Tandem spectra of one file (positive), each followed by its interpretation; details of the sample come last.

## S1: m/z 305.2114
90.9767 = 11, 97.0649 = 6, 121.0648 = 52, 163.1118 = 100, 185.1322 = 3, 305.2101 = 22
Composition C19H29O3+; not identified further. (p = 1.00). Retention 277 s.
Peaks: 97.0649 C6H9O+ | 121.0648 C8H9O+ | 163.1118 C11H15O+ | 305.2101 C19H29O3+ precursor

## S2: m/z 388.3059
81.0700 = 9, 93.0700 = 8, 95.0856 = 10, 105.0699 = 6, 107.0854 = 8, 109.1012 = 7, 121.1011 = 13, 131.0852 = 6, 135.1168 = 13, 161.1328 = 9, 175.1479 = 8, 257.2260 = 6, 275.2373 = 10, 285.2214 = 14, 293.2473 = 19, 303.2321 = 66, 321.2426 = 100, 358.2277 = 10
Ion C21H42NO5+, likely [M+NH4]+ of C21H38O5; structure open. (p = 0.96). Retention 278 s.
Peaks: 81.0700 C6H9+ | 93.0700 C7H9+ | 95.0856 C7H11+ | 105.0699 C8H9+ | 107.0854 C8H11+ | 109.1012 C8H13+ | 121.1011 C9H13+ | 131.0852 C10H11+ | 135.1168 C10H15+ | 161.1328 C12H17+ | 175.1479 C13H19+ | 257.2260 C19H29+ | 275.2373 C19H31O+ | 285.2214 C20H29O+ | 293.2473 C19H33O2+ | 303.2321 C20H31O2+ | 321.2426 C20H33O3+

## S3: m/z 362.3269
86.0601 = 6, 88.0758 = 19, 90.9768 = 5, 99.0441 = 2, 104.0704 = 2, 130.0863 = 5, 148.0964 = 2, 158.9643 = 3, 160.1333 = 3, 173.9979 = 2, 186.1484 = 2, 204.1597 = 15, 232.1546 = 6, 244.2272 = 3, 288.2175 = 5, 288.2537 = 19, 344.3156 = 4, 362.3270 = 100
Composition C20H44NO4+; not identified further. Likely class: Organooxygen compounds. (p = 0.96). Retention 278 s.
Peaks: 86.0601 C4H8NO+ | 88.0758 C4H10NO+ | 99.0441 C5H7O2+ | 104.0704 C4H10NO2+ | 130.0863 C6H12NO2+ | 148.0964 C6H14NO3+ | 160.1333 C8H18NO2+ | 186.1484 C10H20NO2+ | 204.1597 C10H22NO3+ | 244.2272 C14H30NO2+ | 288.2537 C16H34NO3+ | 344.3156 C20H42NO3+ | 362.3270 C20H44NO4+ precursor

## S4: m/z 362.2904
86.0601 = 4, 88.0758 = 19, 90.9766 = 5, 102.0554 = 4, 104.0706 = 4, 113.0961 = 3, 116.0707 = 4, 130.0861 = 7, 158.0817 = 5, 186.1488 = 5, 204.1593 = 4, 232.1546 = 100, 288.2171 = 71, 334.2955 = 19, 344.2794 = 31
Ion C19H40NO5+, likely [M+H]+ of C19H39NO5; structure open. (p = 0.96). Retention 281 s.
Peaks: 88.0758 C4H10NO+ | 104.0706 C4H10NO2+ | 116.0707 C5H10NO2+ | 130.0861 C6H12NO2+ | 158.0817 C7H12NO3+ | 186.1488 C10H20NO2+ | 232.1546 C11H22NO4+ | 288.2171 C15H30NO4+ | 334.2955 C18H40NO4+ | 344.2794 C19H38NO4+

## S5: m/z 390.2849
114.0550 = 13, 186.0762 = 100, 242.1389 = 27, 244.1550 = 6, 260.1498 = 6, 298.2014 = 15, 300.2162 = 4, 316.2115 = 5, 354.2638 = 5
Formula only (level 4): C20H39NO6, [M+H]+. Retention 284 s.
Peaks: 114.0550 C5H8NO2+ | 186.0762 C8H12NO4+ | 244.1550 C12H22NO4+ | 260.1498 C12H22NO5+ | 300.2162 C16H30NO4+ | 316.2115 C16H30NO5+ | 354.2638 C20H36NO4+

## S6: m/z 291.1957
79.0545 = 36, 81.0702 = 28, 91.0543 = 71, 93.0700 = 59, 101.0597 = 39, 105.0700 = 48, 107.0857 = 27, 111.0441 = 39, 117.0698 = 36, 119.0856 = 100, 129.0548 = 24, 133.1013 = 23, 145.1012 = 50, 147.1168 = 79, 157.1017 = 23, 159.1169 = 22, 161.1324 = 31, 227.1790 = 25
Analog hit: FA 18:4;O | [M+H-H2O]+ | delta +15.9949 | +O. Ion formula C18H27O3+. The formula is firmer than the structure. Retention 290 s.
Peaks: 79.0545 C6H7+ | 81.0702 C6H9+ | 91.0543 C7H7+ | 93.0700 C7H9+ | 105.0700 C8H9+ | 107.0857 C8H11+ | 111.0441 C6H7O2+ | 117.0698 C9H9+ | 119.0856 C9H11+ | 133.1013 C10H13+ | 145.1012 C11H13+ | 147.1168 C11H15+ | 157.1017 C12H13+ | 159.1169 C12H15+ | 161.1324 C12H17+

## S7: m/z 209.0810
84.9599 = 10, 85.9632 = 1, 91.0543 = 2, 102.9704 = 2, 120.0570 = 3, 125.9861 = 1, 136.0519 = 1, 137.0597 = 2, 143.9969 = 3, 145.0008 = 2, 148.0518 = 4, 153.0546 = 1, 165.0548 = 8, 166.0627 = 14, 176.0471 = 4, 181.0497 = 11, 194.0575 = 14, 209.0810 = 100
Composition C11H13O4+; not identified further. (p = 1.00). Retention 299 s.
Peaks: 91.0543 C7H7+ | 120.0570 C8H8O+• | 136.0519 C8H8O2+• | 137.0597 C8H9O2+ | 148.0518 C9H8O2+• | 153.0546 C8H9O3+ | 165.0548 C9H9O3+ | 166.0627 C9H10O3+• | 176.0471 C10H8O3+• | 181.0497 C9H9O4+ | 194.0575 C10H10O4+• | 209.0810 C11H13O4+ precursor

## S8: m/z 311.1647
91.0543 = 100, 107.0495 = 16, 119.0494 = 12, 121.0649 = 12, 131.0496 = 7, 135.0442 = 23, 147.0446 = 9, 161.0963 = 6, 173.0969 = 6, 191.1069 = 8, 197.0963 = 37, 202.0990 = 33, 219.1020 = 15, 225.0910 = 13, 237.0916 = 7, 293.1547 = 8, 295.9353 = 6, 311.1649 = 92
Composition C20H23O3+; not identified further. (p = 0.99). Retention 309 s.
Peaks: 91.0543 C7H7+ | 107.0495 C7H7O+ | 119.0494 C8H7O+ | 121.0649 C8H9O+ | 131.0496 C9H7O+ | 135.0442 C8H7O2+ | 147.0446 C9H7O2+ | 161.0963 C11H13O+ | 173.0969 C12H13O+ | 191.1069 C12H15O2+ | 197.0963 C14H13O+ | 202.0990 C13H14O2+• | 219.1020 C13H15O3+ | 225.0910 C15H13O2+ | 237.0916 C16H13O2+ | 293.1547 C20H21O2+ | 311.1649 C20H23O3+ precursor

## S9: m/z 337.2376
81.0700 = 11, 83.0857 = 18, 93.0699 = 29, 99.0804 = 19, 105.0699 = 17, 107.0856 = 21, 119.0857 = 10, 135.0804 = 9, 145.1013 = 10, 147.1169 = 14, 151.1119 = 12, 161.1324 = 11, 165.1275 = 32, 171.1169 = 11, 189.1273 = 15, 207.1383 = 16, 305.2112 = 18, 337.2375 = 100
Composition C20H33O4+; not identified further. (p = 1.00). Retention 318 s.
Peaks: 81.0700 C6H9+ | 83.0857 C6H11+ | 93.0699 C7H9+ | 99.0804 C6H11O+ | 105.0699 C8H9+ | 107.0856 C8H11+ | 119.0857 C9H11+ | 135.0804 C9H11O+ | 145.1013 C11H13+ | 147.1169 C11H15+ | 151.1119 C10H15O+ | 161.1324 C12H17+ | 165.1275 C11H17O+ | 171.1169 C13H15+ | 189.1273 C13H17O+ | 207.1383 C13H19O2+ | 305.2112 C19H29O3+ | 337.2375 C20H33O4+ precursor

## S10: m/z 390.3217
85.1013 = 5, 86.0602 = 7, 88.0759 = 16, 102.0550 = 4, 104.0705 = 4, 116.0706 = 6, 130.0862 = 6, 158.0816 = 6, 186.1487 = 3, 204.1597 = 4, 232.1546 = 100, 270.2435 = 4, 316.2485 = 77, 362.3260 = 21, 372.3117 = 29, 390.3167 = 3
Ion C21H44NO5+, likely [M+H]+ of C21H43NO5; structure open. (p = 0.74). Retention 319 s.
Peaks: 85.1013 C6H13+ | 86.0602 C4H8NO+ | 88.0759 C4H10NO+ | 116.0706 C5H10NO2+ | 130.0862 C6H12NO2+ | 158.0816 C7H12NO3+ | 232.1546 C11H22NO4+ | 316.2485 C17H34NO4+ | 362.3260 C20H44NO4+ | 372.3117 C21H42NO4+

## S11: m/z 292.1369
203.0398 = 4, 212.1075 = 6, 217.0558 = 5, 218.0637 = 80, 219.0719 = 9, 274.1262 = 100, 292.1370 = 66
Ion C16H22NO2S+, likely [M+H]+ of C16H21NO2S; structure open. (p = 0.95). Retention 323 s.
Peaks: 212.1075 C14H14NO+ | 218.0637 C12H12NOS+ | 274.1262 C16H20NOS+ | 292.1370 C16H22NO2S+ precursor

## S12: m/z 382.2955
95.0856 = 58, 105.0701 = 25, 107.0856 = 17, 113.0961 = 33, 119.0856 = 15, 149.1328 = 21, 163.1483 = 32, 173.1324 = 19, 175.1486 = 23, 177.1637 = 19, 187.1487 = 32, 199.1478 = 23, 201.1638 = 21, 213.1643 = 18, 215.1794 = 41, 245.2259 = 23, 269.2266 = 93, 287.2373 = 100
Ion C22H40NO4+, likely [M+NH4]+ of C22H36O4; structure open. (p = 0.98). Retention 326 s.
Peaks: 95.0856 C7H11+ | 105.0701 C8H9+ | 107.0856 C8H11+ | 113.0961 C7H13O+ | 119.0856 C9H11+ | 149.1328 C11H17+ | 163.1483 C12H19+ | 173.1324 C13H17+ | 175.1486 C13H19+ | 177.1637 C13H21+ | 187.1487 C14H19+ | 199.1478 C15H19+ | 201.1638 C15H21+ | 245.2259 C18H29+ | 269.2266 C20H29+ | 287.2373 C20H31O+

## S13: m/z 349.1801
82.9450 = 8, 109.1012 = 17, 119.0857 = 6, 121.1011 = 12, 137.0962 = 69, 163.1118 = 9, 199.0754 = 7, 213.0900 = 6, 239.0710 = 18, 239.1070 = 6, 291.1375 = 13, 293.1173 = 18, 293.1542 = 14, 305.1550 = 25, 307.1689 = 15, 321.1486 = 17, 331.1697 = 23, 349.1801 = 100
Composition C23H25O3+; not identified further. (p = 0.95). Retention 328 s.
Peaks: 109.1012 C8H13+ | 119.0857 C9H11+ | 121.1011 C9H13+ | 137.0962 C9H13O+ | 163.1118 C11H15O+ | 199.0754 C13H11O2+ | 239.0710 C15H11O3+ | 239.1070 C16H15O2+ | 291.1375 C20H19O2+ | 293.1173 C19H17O3+ | 293.1542 C20H21O2+ | 305.1550 C21H21O2+ | 307.1689 C21H23O2+ | 321.1486 C21H21O3+ | 331.1697 C23H23O2+ | 349.1801 C23H25O3+ precursor

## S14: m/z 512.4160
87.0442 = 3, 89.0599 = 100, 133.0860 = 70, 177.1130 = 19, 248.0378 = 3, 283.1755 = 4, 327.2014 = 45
Ion C26H58NO8+, likely [M+NH4]+ of C26H54O8; structure open. Likely class: Organooxygen compounds. (p = 0.96). Retention 337 s.
Peaks: 89.0599 C4H9O2+ | 133.0860 C6H13O3+ | 177.1130 C8H17O4+ | 327.2014 C14H31O8+
Chance of each structure for C26H54O8 [M+NH4]+: Dodecylheptaglycol, CCCCCCCCCCCCOCCOCCOCCOCCOCCOCCOCCO: 0.30 | CCCCCCCCCCC(C)OCCOCCOCCOCCOCCOCCOCCO (in silico): 0.05 | other: 0.65

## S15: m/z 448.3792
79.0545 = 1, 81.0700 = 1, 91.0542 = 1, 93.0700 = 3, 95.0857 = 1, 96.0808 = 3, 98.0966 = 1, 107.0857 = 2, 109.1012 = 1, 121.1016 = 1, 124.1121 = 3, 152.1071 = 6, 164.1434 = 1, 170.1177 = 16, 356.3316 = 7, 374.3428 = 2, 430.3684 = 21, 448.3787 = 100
Composition C28H50NO3+; not identified further. (p = 0.98). Retention 343 s.
Peaks: 79.0545 C6H7+ | 93.0700 C7H9+ | 95.0857 C7H11+ | 96.0808 C6H10N+ | 98.0966 C6H12N+ | 107.0857 C8H11+ | 121.1016 C9H13+ | 124.1121 C8H14N+ | 152.1071 C9H14NO+ | 164.1434 C11H18N+ | 170.1177 C9H16NO2+ | 356.3316 C25H42N+ | 374.3428 C25H44NO+ | 430.3684 C28H48NO2+ | 448.3787 C28H50NO3+ precursor

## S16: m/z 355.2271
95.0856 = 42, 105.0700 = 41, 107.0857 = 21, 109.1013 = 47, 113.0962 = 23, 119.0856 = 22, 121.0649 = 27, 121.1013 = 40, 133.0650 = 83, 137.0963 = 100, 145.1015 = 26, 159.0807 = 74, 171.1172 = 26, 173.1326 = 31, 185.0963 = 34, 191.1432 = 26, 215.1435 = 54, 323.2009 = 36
Ion formula probably C23H31O3+. (p = 0.70). Retention 366 s.
Peaks: 95.0856 C7H11+ | 105.0700 C8H9+ | 107.0857 C8H11+ | 109.1013 C8H13+ | 113.0962 C7H13O+ | 119.0856 C9H11+ | 121.0649 C8H9O+ | 121.1013 C9H13+ | 133.0650 C9H9O+ | 137.0963 C9H13O+ | 145.1015 C11H13+ | 159.0807 C11H11O+ | 171.1172 C13H15+ | 173.1326 C13H17+ | 185.0963 C13H13O+ | 191.1432 C13H19O+ | 215.1435 C15H19O+ | 323.2009 C22H27O2+

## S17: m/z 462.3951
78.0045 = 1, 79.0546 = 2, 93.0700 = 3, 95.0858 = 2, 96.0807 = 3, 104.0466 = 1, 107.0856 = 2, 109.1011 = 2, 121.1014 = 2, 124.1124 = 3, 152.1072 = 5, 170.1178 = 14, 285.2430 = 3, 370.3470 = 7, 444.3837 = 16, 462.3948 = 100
Ion C29H52NO3+, likely [M+H]+ of C29H51NO3; structure open. (p = 0.77). Retention 367 s.
Peaks: 79.0546 C6H7+ | 93.0700 C7H9+ | 95.0858 C7H11+ | 96.0807 C6H10N+ | 107.0856 C8H11+ | 109.1011 C8H13+ | 121.1014 C9H13+ | 124.1124 C8H14N+ | 152.1072 C9H14NO+ | 170.1178 C9H16NO2+ | 285.2430 C17H33O3+ | 370.3470 C26H44N+ | 444.3837 C29H50NO2+ | 462.3948 C29H52NO3+ precursor
Chance of each structure for C29H51NO3 [M+H]+: CCC(CCC(C)C1CCC2C3CCC(=NO)C(C)(CCC(=O)OC)C3CCC12C)C(C)C: 0.07 | araguspongine C, OC12CCCCCCC3CCC4CCCC(CCCCCCC5CCN(CCC1)C2O5)C4O3: 0.06 | other: 0.87

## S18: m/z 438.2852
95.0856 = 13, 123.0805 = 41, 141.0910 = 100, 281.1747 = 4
Composition C24H40NO6+; not identified further. (p = 0.99). Retention 369 s.
Peaks: 95.0856 C7H11+ | 123.0805 C8H11O+ | 141.0910 C8H13O2+ | 281.1747 C16H25O4+

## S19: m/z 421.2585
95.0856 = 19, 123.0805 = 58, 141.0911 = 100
Composition C24H37O6+; not identified further. (p = 0.98). Retention 369 s.
Peaks: 95.0856 C7H11+ | 123.0805 C8H11O+ | 141.0911 C8H13O2+
Chance of each structure: (5,5-dimethyl-3-oxocyclohexen-1-yl) 2-methylpropanoate, CC(C)C(=O)OC1=CC(=O)CC(C)(C)C1 as [2M+H]+: 0.06 | (3,3-dimethyl-6-oxocyclohexen-1-yl) butanoate, CCCC(=O)OC1=CC(C)(C)CCC1=O as [2M+H]+: 0.04 | CC1CCCC=CC(=O)OC(C)CCCC=CC(=O)OC(C)CCCC=CC(=O)O1 as [M+H]+: 0.04 | other: 0.86

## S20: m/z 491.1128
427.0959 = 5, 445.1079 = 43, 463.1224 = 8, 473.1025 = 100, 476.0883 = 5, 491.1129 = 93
Composition C30H19O7+; not identified further. (p = 0.98). Retention 373 s.
Peaks: 427.0959 C29H15O4+ | 445.1079 C29H17O5+ | 473.1025 C30H17O6+ | 491.1129 C30H19O7+ precursor

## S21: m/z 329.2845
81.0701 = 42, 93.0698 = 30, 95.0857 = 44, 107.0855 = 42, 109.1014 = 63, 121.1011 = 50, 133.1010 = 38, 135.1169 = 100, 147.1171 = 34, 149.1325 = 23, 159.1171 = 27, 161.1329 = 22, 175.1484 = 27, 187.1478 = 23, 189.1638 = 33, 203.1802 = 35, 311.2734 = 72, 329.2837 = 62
Composition C23H37O+; not identified further. (p = 0.98). Retention 383 s.
Peaks: 81.0701 C6H9+ | 93.0698 C7H9+ | 95.0857 C7H11+ | 107.0855 C8H11+ | 109.1014 C8H13+ | 121.1011 C9H13+ | 133.1010 C10H13+ | 135.1169 C10H15+ | 147.1171 C11H15+ | 149.1325 C11H17+ | 159.1171 C12H15+ | 161.1329 C12H17+ | 175.1484 C13H19+ | 187.1478 C14H19+ | 189.1638 C14H21+ | 203.1802 C15H23+ | 311.2734 C23H35+ | 329.2837 C23H37O+ precursor

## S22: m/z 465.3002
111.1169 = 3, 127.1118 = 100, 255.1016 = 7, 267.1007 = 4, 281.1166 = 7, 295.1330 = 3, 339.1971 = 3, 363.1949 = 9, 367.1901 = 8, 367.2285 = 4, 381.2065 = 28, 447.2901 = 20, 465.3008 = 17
Ion formula probably C30H41O4+. (p = 0.80). Retention 398 s.
Peaks: 127.1118 C8H15O+ | 255.1016 C16H15O3+ | 281.1166 C18H17O3+ | 363.1949 C24H27O3+ | 367.1901 C23H27O4+ | 367.2285 C24H31O3+ | 381.2065 C24H29O4+ | 447.2901 C30H39O3+ | 465.3008 C30H41O4+ precursor

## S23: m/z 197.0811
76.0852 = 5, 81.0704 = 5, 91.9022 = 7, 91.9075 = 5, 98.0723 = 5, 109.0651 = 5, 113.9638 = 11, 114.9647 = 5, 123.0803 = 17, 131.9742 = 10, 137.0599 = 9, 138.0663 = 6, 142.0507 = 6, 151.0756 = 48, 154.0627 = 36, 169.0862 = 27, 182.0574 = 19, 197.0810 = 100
Composition C10H13O4+; not identified further. (p = 1.00). Retention 399 s.
Peaks: 81.0704 C6H9+ | 109.0651 C7H9O+ | 123.0803 C8H11O+ | 137.0599 C8H9O2+ | 151.0756 C9H11O2+ | 154.0627 C8H10O3+• | 169.0862 C9H13O3+ | 182.0574 C9H10O4+• | 197.0810 C10H13O4+ precursor

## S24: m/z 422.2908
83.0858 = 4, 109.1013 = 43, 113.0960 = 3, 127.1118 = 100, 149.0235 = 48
Ion formula probably C24H40NO5+. (p = 0.86). Retention 402 s.
Peaks: 109.1013 C8H13+ | 127.1118 C8H15O+ | 149.0235 C8H5O3+

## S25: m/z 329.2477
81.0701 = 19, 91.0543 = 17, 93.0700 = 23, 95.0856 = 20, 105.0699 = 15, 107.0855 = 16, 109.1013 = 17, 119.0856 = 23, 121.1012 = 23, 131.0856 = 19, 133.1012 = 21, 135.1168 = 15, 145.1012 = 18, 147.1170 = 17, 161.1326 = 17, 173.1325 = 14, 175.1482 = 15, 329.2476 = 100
Composition C22H33O2+; not identified further. (p = 1.00). Retention 402 s.
Peaks: 81.0701 C6H9+ | 91.0543 C7H7+ | 93.0700 C7H9+ | 95.0856 C7H11+ | 105.0699 C8H9+ | 107.0855 C8H11+ | 109.1013 C8H13+ | 119.0856 C9H11+ | 121.1012 C9H13+ | 131.0856 C10H11+ | 133.1012 C10H13+ | 135.1168 C10H15+ | 145.1012 C11H13+ | 147.1170 C11H15+ | 161.1326 C12H17+ | 173.1325 C13H17+ | 175.1482 C13H19+ | 329.2476 C22H33O2+ precursor

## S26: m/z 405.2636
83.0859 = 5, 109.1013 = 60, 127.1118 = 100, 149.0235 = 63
Ion C24H37O5+, likely [M+H]+ of C24H36O5; structure open. Likely class: Benzene and substituted derivatives. (p = 0.98). Retention 402 s.
Peaks: 83.0859 C6H11+ | 109.1013 C8H13+ | 127.1118 C8H15O+ | 149.0235 C8H5O3+

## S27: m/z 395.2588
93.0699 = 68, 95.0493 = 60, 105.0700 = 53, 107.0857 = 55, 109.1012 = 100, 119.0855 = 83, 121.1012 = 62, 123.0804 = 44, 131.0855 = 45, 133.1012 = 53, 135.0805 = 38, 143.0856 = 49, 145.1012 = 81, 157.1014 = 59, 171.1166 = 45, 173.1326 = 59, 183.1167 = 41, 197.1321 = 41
Ion formula probably C26H35O3+. (p = 0.77). Retention 405 s.
Peaks: 93.0699 C7H9+ | 95.0493 C6H7O+ | 105.0700 C8H9+ | 107.0857 C8H11+ | 109.1012 C8H13+ | 119.0855 C9H11+ | 121.1012 C9H13+ | 123.0804 C8H11O+ | 131.0855 C10H11+ | 133.1012 C10H13+ | 135.0805 C9H11O+ | 143.0856 C11H11+ | 145.1012 C11H13+ | 157.1014 C12H13+ | 171.1166 C13H15+ | 173.1326 C13H17+ | 183.1167 C14H15+ | 197.1321 C15H17+

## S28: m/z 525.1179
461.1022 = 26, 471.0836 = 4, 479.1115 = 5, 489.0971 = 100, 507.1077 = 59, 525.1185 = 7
Ion C30H21O9+, likely [M+H]+ of C30H20O9; structure open. Likely class: Anthracenes. (p = 0.90). Retention 406 s.
Peaks: 461.1022 C29H17O6+ | 479.1115 C29H19O7+ | 489.0971 C30H17O7+ | 507.1077 C30H19O8+ | 525.1185 C30H21O9+ precursor

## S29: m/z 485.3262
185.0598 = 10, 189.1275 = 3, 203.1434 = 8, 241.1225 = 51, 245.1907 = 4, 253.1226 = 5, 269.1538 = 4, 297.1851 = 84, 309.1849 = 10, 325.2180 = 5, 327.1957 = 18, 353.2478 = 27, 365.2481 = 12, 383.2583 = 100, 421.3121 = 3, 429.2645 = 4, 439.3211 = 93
Composition C30H45O5+; not identified further. (p = 0.96). Retention 457 s.
Peaks: 185.0598 C12H9O2+ | 203.1434 C14H19O+ | 241.1225 C16H17O2+ | 245.1907 C17H25O+ | 253.1226 C17H17O2+ | 297.1851 C20H25O2+ | 309.1849 C21H25O2+ | 325.2180 C22H29O2+ | 327.1957 C21H27O3+ | 353.2478 C24H33O2+ | 365.2481 C25H33O2+ | 383.2583 C25H35O3+ | 429.2645 C26H37O5+ | 439.3211 C29H43O3+

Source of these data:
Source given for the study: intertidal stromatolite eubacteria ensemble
Acquired on: Q Exactive
Preparation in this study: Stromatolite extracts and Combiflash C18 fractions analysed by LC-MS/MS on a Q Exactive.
Setting: intertidal pool
Dataset: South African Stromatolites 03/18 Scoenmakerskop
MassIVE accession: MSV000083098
